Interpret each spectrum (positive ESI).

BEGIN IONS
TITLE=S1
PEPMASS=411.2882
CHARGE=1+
81.0695 8 C6H9+
95.0850 20 C7H11+
107.0849 9 C8H11+
109.1006 19 C8H13+
121.1005 10
123.1161 12
135.1163 10
137.1319 8
149.1318 10 C11H17+
151.0382 92 C8H7O3+
152.0414 8
165.0539 22 C9H9O3+
175.1474 7 C13H19+
177.0541 7 C10H9O3+
233.2254 7 C17H29+ loss of C10H10O3
245.1166 6 C15H17O3+ loss of C12H22
259.1320 6 C16H19O3+ loss of C11H20
411.2887 100 precursor
END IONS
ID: Composition C27H39O3+; not identified further. (p = 0.99). Retention 14.7 min.

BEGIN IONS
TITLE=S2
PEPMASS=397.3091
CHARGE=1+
95.0853 20 C7H11+
107.0849 9 C8H11+
109.1008 17 C8H13+
121.1005 10
123.1164 10
151.1477 12
177.0903 23 C11H13O2+
179.1059 10 C11H15O2+
191.1059 11 C12H15O2+
193.1216 10 C12H17O2+
203.1062 13 C13H15O2+ loss of C14H26
205.1944 12
217.1219 10 C14H17O2+ loss of C13H24
219.1374 8 C14H19O2+ loss of C13H22
219.2102 13 C16H27+ loss of C11H14O2
247.1686 10 C16H23O2+ loss of C11H18
259.1689 13 C17H23O2+ loss of C10H18
397.3093 100 precursor
END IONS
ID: Composition C27H41O2+; not identified further. Possibly formed in the source. (p = 1.00). Retention 14.7 min.

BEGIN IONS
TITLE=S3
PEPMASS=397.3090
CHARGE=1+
95.0852 18 C7H11+
107.0851 9 C8H11+
109.1007 17 C8H13+
121.1006 10
123.1163 10
151.1475 11
177.0904 22 C11H13O2+
179.1059 9 C11H15O2+
191.1061 12 C12H15O2+
193.1216 10 C12H17O2+
203.1062 11 C13H15O2+ loss of C14H26
205.1945 13
217.1219 10 C14H17O2+ loss of C13H24
219.1372 8 C14H19O2+ loss of C13H22
219.2099 11 C16H27+ loss of C11H14O2
247.1685 9 C16H23O2+ loss of C11H18
259.1685 13 C17H23O2+ loss of C10H18
397.3093 100 precursor
END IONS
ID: Composition C27H41O2+; not identified further. Possibly formed in the source. (p = 1.00). Retention 14.8 min.

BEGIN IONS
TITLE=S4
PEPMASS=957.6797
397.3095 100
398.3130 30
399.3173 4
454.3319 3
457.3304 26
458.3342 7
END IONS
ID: Not annotated. Retention 14.8 min.

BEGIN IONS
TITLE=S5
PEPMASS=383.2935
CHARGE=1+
81.0696 8 C6H9+
95.0852 15 C7H11+
107.0847 8 C8H11+
109.1007 15 C8H13+
121.1009 8
123.0435 100 C7H7O2+
123.1160 10
124.0470 6
135.1161 7
137.0589 11 C8H9O2+
149.0590 11 C9H9O2+
149.1316 9 C11H17+
161.0587 10 C10H9O2+
163.0746 12 C10H11O2+
163.1474 6 C12H19+
175.0746 9 C11H11O2+
189.0904 6 C12H13O2+ loss of C14H26
383.2935 38 precursor
END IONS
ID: C26H39O2+; most likely C26H38O2 as [M+H]+. No structure assigned. (p = 0.95). Retention 14.9 min.
Structure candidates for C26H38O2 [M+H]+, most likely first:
desmethyl tocotrienol, CC(C)=CCCC(C)=CCCC(C)=CCCC1(C)CCc2cc(O)ccc2O1 0.12
CC(C)=CCCC(C)=CCCC(C)=CCCC1(C)CCc2cccc(O)c2O1 0.05
CC(C)=CCCC(C)=CCC(Cc1cc(O)ccc1O)=C(C)CCC=C(C)C 0.05
CC(C)=CCCC(C)=CCCC(C)=CCCC(C)=CCc1ccc(O)c(O)c1 0.03
something else 0.75

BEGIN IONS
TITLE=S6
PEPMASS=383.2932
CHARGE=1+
81.0696 7 C6H9+
95.0849 18 C7H11+
107.0848 8 C8H11+
109.1008 18 C8H13+
121.1009 10
123.0435 100 C7H7O2+
123.1164 12
135.1163 8
137.0592 13 C8H9O2+
149.0591 13 C9H9O2+
149.1321 8 C11H17+
161.0592 10 C10H9O2+
163.0745 16 C10H11O2+
163.1476 8 C12H19+
175.0746 9 C11H11O2+
189.0904 8 C12H13O2+ loss of C14H26
191.1790 7 C14H23+ loss of C12H16O2
383.2936 48 precursor
END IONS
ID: C26H39O2+; most likely C26H38O2 as [M+H]+. No structure assigned. Likely class: Prenol lipids. (p = 0.95). Retention 14.9 min.
Structure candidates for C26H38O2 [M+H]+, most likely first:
desmethyl tocotrienol, CC(C)=CCCC(C)=CCCC(C)=CCCC1(C)CCc2cc(O)ccc2O1 0.12
CC(C)=CCCC(C)=CCCC(C)=CCCC1(C)CCc2cccc(O)c2O1 0.05
CC(C)=CCCC(C)=CCC(Cc1cc(O)ccc1O)=C(C)CCC=C(C)C 0.05
CC(C)=CCCC(C)=CCCC(C)=CCCC(C)=CCc1ccc(O)c(O)c1 0.03
something else 0.75

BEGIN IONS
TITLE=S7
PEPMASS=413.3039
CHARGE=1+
81.0695 8 C6H9+
93.0693 5 C7H9+
95.0851 15 C7H11+
107.0853 6 C8H11+
109.1007 14 C8H13+
119.0856 6 C9H11+
121.1001 7
123.1161 9
133.1005 5 C10H13+
135.1161 12
137.1320 5
149.1318 7 C11H17+
151.0383 14 C8H7O3+
151.1471 5
205.1946 15
397.3097 6
411.2902 11
413.3042 100 precursor
END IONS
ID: Composition C27H41O3+; not identified further. (p = 0.94). Retention 15.0 min.

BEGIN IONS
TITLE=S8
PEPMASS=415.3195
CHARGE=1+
81.0696 14 C6H9+
95.0851 39 C7H11+
107.0852 15 C8H11+
109.1009 32 C8H13+
121.1012 14
123.1162 20
133.1008 18 C10H13+
135.1164 18
149.1320 15 C11H17+
151.1474 21
177.0904 21 C11H13O2+
191.1062 14 C12H15O2+
205.1946 26
219.2109 16 C16H27+ loss of C11H16O3
397.3098 100 C27H41O2+ loss of H2O
398.3133 29
413.3048 92
415.3199 71 precursor
END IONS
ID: Composition C27H43O3+; not identified further. Possibly formed in the source. (p = 1.00). Retention 15.1 min.

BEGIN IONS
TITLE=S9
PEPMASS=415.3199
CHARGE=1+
95.0849 21 C7H11+
109.1009 19 C8H13+
123.1164 12
151.1474 14
177.0905 19 C11H13O2+
179.1060 14 C11H15O2+
191.1062 15 C12H15O2+
203.1059 12 C13H15O2+
205.1943 13
217.1216 11 C14H17O2+ loss of C13H26O
219.1371 12 C14H19O2+ loss of C13H24O
219.2102 18 C16H27+ loss of C11H16O3
233.1532 13 C15H21O2+ loss of C12H22O
259.1695 12 C17H23O2+ loss of C10H20O
397.3096 100 C27H41O2+ loss of H2O
398.3135 30
413.3048 18
415.3201 39 precursor
END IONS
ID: C27H43O3+; most likely C27H42O3 as [M+H]+. No structure assigned. (p = 0.84). Retention 15.1 min.
Structure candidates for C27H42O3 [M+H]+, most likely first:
CCC1(C)CCCC2(C)C1CCC1(C)C2CC(O)C2(C)C3=C(CCC12)C(C)OC3=O 0.19
CCC12CCCC(C)(C)C1CCC1(C)C2CC(O)C2(C)C3=C(CCC12)C(C)OC3=O 0.03
something else 0.78

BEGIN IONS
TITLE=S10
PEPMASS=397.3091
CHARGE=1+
93.0689 7 C7H9+
95.0852 20 C7H11+
107.0847 12 C8H11+
109.1007 17 C8H13+
121.1008 10
123.1163 8
133.1005 8 C10H13+
135.1165 10
147.1159 7 C11H15+
149.1311 7 C11H17+
151.1476 7
159.1158 8 C12H15+
177.0910 14 C11H13O2+
179.1063 7 C11H15O2+
191.1060 9 C12H15O2+
205.1947 10
259.1694 8 C17H23O2+ loss of C10H18
397.3103 100 precursor
END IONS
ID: Composition C27H41O2+; not identified further. Likely class: Prenol lipids. (p = 1.00). Retention 15.3 min.

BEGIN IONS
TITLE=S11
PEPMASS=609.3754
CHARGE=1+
213.0730 17 C8H14NaO5+
419.2919 6
505.3286 7
506.3348 3
606.4841 6
609.3760 100 precursor
END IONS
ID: C35H54NaO7+; most likely C35H54O7 as [M+Na]+. No structure assigned. (p = 0.99). Retention 15.3 min.
Structure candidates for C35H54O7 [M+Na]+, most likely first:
CCC1(C)CCCC2(C)C1CCC1(C)C2CC(OC(=O)CC(C)OC(=O)CC(C)O)C2(C)C(C=O)C(C(C)=O)=CCC12 (in silico) 0.15
something else 0.85

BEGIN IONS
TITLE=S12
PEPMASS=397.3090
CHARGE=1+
93.0694 7 C7H9+
95.0852 17 C7H11+
107.0846 12 C8H11+
109.1007 15 C8H13+
119.0848 8 C9H11+
121.1005 10
123.1162 9
133.1005 7 C10H13+
135.1163 8
151.1473 7
159.1162 7 C12H15+
177.0904 13 C11H13O2+
179.1060 8 C11H15O2+
191.1060 8 C12H15O2+
203.1060 8 C13H15O2+ loss of C14H26
205.1946 11
259.1698 8 C17H23O2+ loss of C10H18
397.3097 100 precursor
END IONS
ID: Composition C27H41O2+; not identified further. Likely class: Prenol lipids. (p = 1.00). Retention 15.3 min.

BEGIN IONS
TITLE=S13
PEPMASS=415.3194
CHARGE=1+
81.0695 18 C6H9+
93.0696 20 C7H9+
95.0853 47 C7H11+
107.0852 27 C8H11+
109.1008 43 C8H13+
121.1009 24
123.1163 24
133.1008 18 C10H13+
135.1162 21
147.1160 18 C11H15+
149.1319 17 C11H17+
151.1475 25
205.1947 69
259.1687 24 C17H23O2+ loss of C10H20O
397.3100 89 C27H41O2+ loss of H2O
398.3137 27
413.3044 15
415.3207 100 precursor
END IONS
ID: Composition C27H43O3+; not identified further. (p = 1.00). Retention 15.4 min.

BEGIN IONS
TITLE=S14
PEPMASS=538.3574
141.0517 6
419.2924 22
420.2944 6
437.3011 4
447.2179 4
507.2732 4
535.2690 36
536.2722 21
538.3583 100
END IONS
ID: No confident match or formula. Retention 15.4 min.

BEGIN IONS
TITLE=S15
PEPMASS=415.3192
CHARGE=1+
81.0696 13 C6H9+
93.0696 13 C7H9+
95.0851 29 C7H11+
107.0852 17 C8H11+
109.1005 26 C8H13+
119.0846 13 C9H11+
121.1005 20
123.1161 15
135.1161 16
137.1318 11
147.1165 14 C11H15+
149.1316 12 C11H17+
151.1473 15
205.1943 53
259.1689 19 C17H23O2+ loss of C10H20O
397.3093 79 C27H41O2+ loss of H2O
398.3130 21
415.3198 100 precursor
END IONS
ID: Composition C27H43O3+; not identified further. (p = 1.00). Retention 15.4 min.

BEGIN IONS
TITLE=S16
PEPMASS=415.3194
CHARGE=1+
81.0694 17 C6H9+
93.0694 15 C7H9+
95.0848 45 C7H11+
107.0845 27 C8H11+
109.1004 37 C8H13+
119.0846 18 C9H11+
121.1004 24
123.1158 18
133.1003 15 C10H13+
135.1159 25
147.1162 17 C11H15+
149.1317 17 C11H17+
151.1471 19
205.1942 52
259.1683 20
397.3088 76 C27H41O2+ loss of H2O
398.3122 25
415.3192 100 precursor
END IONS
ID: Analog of Alpha-Boswellic acid (CC1(C)CCC2(C)CCC3(C)C(=CCC4C5(C)CCC(O)C(C)(C(=O)O)C5CCC43C)C2C1); mass difference -42.0470, -C3H6. Formula C27H42O3, [M+H]+. The link is tentative. Retention 15.5 min.

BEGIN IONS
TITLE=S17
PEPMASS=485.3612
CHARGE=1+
95.0847 12 C7H11+
109.1005 14 C8H13+
121.1003 7
123.1162 8
135.1165 6
149.1316 12 C11H17+
161.0956 8 C11H13O+
163.1109 17 C11H15O+
163.1476 10 C12H19+
175.1107 7 C12H15O+
177.1629 10 C13H21+
203.1422 6 C14H19O+
205.1942 16
219.2096 11 C16H27+
381.3139 100 C27H41O+ loss of C4H8O3
382.3169 26
438.3341 5
485.3604 15 precursor
END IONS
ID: Composition C31H49O4+; not identified further. (p = 0.99). Retention 15.5 min.

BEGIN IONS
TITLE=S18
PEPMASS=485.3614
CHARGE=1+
95.0851 16 C7H11+
109.1006 16 C8H13+
121.1006 7
123.1161 10
135.1159 8
149.1318 13 C11H17+
151.1472 5
161.0953 10 C11H13O+
163.1108 20 C11H15O+
163.1473 12 C12H19+
175.1110 7 C12H15O+
177.1629 11 C13H21+
203.1419 6 C14H19O+
205.1943 19
219.2098 8 C16H27+
381.3141 100 C27H41O+ loss of C4H8O3
382.3178 28
485.3614 10 precursor
END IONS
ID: Composition C31H49O4+; not identified further. (p = 0.99). Retention 15.5 min.

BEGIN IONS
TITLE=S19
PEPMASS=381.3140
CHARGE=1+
95.0853 22 C7H11+
109.1009 26 C8H13+
123.1161 14
131.0850 34 C10H11+
133.1004 15 C10H13+
135.1164 11
143.0846 13 C11H11+
145.1008 15 C11H13+
149.1319 12 C11H17+
161.0955 18 C11H13O+
163.1112 11 C11H15O+
163.1474 11 C12H19+
171.1165 12 C13H15+
177.1634 10 C13H21+
205.1946 17
219.2102 13 C16H27+ loss of C11H14O
363.3034 12 C27H39+ loss of H2O
381.3145 100 precursor
END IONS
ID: The ion is best explained as C27H41O+. Co-elutes with S17, which gives this ion as a fragment: possibly formed in the source. Retention 15.5 min.

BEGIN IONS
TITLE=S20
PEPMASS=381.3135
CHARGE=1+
81.0696 11 C6H9+
95.0851 25 C7H11+
109.1008 24 C8H13+
123.1165 15
131.0853 37 C10H11+
133.1006 16 C10H13+
143.0850 11 C11H11+
145.1012 10 C11H13+
149.1323 13 C11H17+
161.0957 19 C11H13O+
163.1108 13 C11H15O+
163.1477 12 C12H19+
171.1164 10 C13H15+
177.1629 13 C13H21+
205.1947 17
219.2104 13 C16H27+ loss of C11H14O
363.3042 11 C27H39+ loss of H2O
381.3131 100 precursor
END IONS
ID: Formula only (level 4): ion C27H41O+; adduct uncertain. Co-elutes with S18, which gives this ion as a fragment: possibly formed in the source. Retention 15.5 min.

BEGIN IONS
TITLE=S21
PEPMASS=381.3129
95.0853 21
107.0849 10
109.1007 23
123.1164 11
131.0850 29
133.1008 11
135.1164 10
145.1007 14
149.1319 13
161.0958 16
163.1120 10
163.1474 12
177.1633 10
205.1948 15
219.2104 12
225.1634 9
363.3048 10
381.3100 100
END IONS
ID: Not annotated. Retention 15.6 min.

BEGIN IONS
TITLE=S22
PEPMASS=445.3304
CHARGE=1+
81.0699 7 C6H9+
95.0853 18 C7H11+
109.1006 16 C8H13+
121.1006 5
123.1161 8
137.1318 8
147.0799 20 C10H11O+
151.1488 6
161.0964 5 C11H13O+
163.0751 10 C10H11O2+
205.1942 6
367.2990 31 C26H39O+ loss of C2H6O3
368.3021 10
385.3096 100 C26H41O2+ loss of C2H4O2
386.3131 29
387.3177 5
427.3206 7 C28H43O3+ loss of H2O
445.3300 5 precursor
END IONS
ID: Composition C28H45O4+; not identified further. (p = 0.94). Retention 15.6 min.

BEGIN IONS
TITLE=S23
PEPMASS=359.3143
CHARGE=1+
67.0542 5 C5H7+
69.0698 5 C5H9+
71.0854 21 C5H11+
81.0696 19 C6H9+
83.0852 12 C6H11+
85.1009 26 C6H13+
95.0853 47 C7H11+
97.1010 16 C7H13+
109.1007 27 C8H13+
111.1164 9 C8H15+
123.1163 14
137.1324 8
249.2573 8 C18H33+ loss of C3H10O4
267.2680 84 C18H35O+ loss of C3H8O3
268.2711 17
285.2787 10 C18H37O2+ loss of C3H6O2
341.3049 100 C21H41O3+ loss of H2O
342.3083 22
END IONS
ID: C21H42O4, [M+H]+: MG 18:0 or an isomer (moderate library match). Retention 15.6 min.

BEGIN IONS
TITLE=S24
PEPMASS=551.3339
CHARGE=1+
169.0463 4 C6H10NaO4+
405.2756 9 C26H38NaO2+ loss of C6H10O4
477.2643 7
491.3116 7 C30H44NaO4+ loss of C2H4O2
503.2444 5
511.3384 39
512.3415 13
549.2484 31
551.3336 100 precursor
END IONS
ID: C32H48NaO6+; most likely C32H48O6 as [M+Na]+. No structure assigned. (p = 0.92). Retention 15.7 min.

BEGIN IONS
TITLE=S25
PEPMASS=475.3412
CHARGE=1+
95.0851 5 C7H11+
109.1003 6 C8H13+
205.1949 4
355.2981 4 C25H39O+ loss of C4H8O4
397.3100 100 C27H41O2+ loss of C2H6O3
398.3130 29
399.3188 4
415.3207 16 C27H43O3+ loss of C2H4O2
416.3246 6
END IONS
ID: Composition C29H47O5+; not identified further. (p = 0.99). Retention 15.7 min.

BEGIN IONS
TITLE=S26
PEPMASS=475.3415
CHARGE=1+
95.0851 8 C7H11+
109.1003 5 C8H13+
177.1631 4
205.1937 5
355.2990 5 C25H39O+ loss of C4H8O4
397.3099 100 C27H41O2+ loss of C2H6O3
398.3131 25
399.3163 4
415.3202 17 C27H43O3+ loss of C2H4O2
416.3233 6
END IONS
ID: Composition C29H47O5+; not identified further. (p = 0.99). Retention 15.7 min.

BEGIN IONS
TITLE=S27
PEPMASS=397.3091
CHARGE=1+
81.0694 8 C6H9+
95.0852 20 C7H11+
107.0851 9 C8H11+
109.1007 18 C8H13+
121.1007 8
123.1163 10
151.1475 11
177.0904 25 C11H13O2+
179.1061 10 C11H15O2+
191.1059 9 C12H15O2+
203.1066 11 C13H15O2+ loss of C14H26
205.1219 7 C13H17O2+ loss of C14H24
205.1946 15
217.1219 8 C14H17O2+ loss of C13H24
219.2100 12 C16H27+ loss of C11H14O2
247.1689 8 C16H23O2+ loss of C11H18
259.1692 12 C17H23O2+ loss of C10H18
397.3094 100 precursor
END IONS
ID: Composition C27H41O2+; not identified further. Likely class: Prenol lipids. Possibly formed in the source. (p = 1.00). Retention 15.9 min.

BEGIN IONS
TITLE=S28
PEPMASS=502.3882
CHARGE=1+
95.0855 10 C7H11+
109.1011 13 C8H13+
123.1163 8
151.1476 11
177.0905 29 C11H13O2+
177.1628 7 C13H21+
191.1054 7 C12H15O2+
219.1385 6 C14H19O2+
219.2106 7 C16H27+
247.1695 7 C16H23O2+
273.1847 6 C18H25O2+
287.1998 8 C19H27O2+
369.3143 11 C26H41O+ loss of C5H11NO3
395.2947 11
397.3093 100 C27H41O2+ loss of C4H11NO2
398.3133 28
399.3196 7
502.3887 94 precursor
END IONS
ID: C31H52NO4+; most likely C31H48O4 as [M+NH4]+. No structure assigned. (p = 0.98). Retention 15.9 min.
Structure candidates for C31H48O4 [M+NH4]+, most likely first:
CCCC(=O)OC1CC2C3(C)CCCC(C)(CC)C3CCC2(C)C2CCC3=C(C(=O)OC3C)C12C (in silico) 0.12
something else 0.88

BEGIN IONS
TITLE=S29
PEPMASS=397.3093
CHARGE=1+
81.0695 8 C6H9+
95.0851 18 C7H11+
107.0851 9 C8H11+
109.1008 18 C8H13+
121.1006 8
123.1161 11
151.1476 9
177.0905 26 C11H13O2+
179.1058 9 C11H15O2+
191.1063 9 C12H15O2+
203.1060 9 C13H15O2+ loss of C14H26
205.1944 15
217.1217 8 C14H17O2+ loss of C13H24
219.1376 8 C14H19O2+ loss of C13H22
219.2100 11 C16H27+ loss of C11H14O2
247.1689 9 C16H23O2+ loss of C11H18
259.1690 11 C17H23O2+ loss of C10H18
397.3095 100 precursor
END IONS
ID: Composition C27H41O2+; not identified further. (p = 1.00). Retention 15.9 min.

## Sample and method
Sample origin: Mycale (sponge)
Extract: dichloromethane-methanol (1:1)
Method: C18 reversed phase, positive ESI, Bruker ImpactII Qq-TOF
Setting: Solomon Islands
Material: frozen sponge tissue
Title: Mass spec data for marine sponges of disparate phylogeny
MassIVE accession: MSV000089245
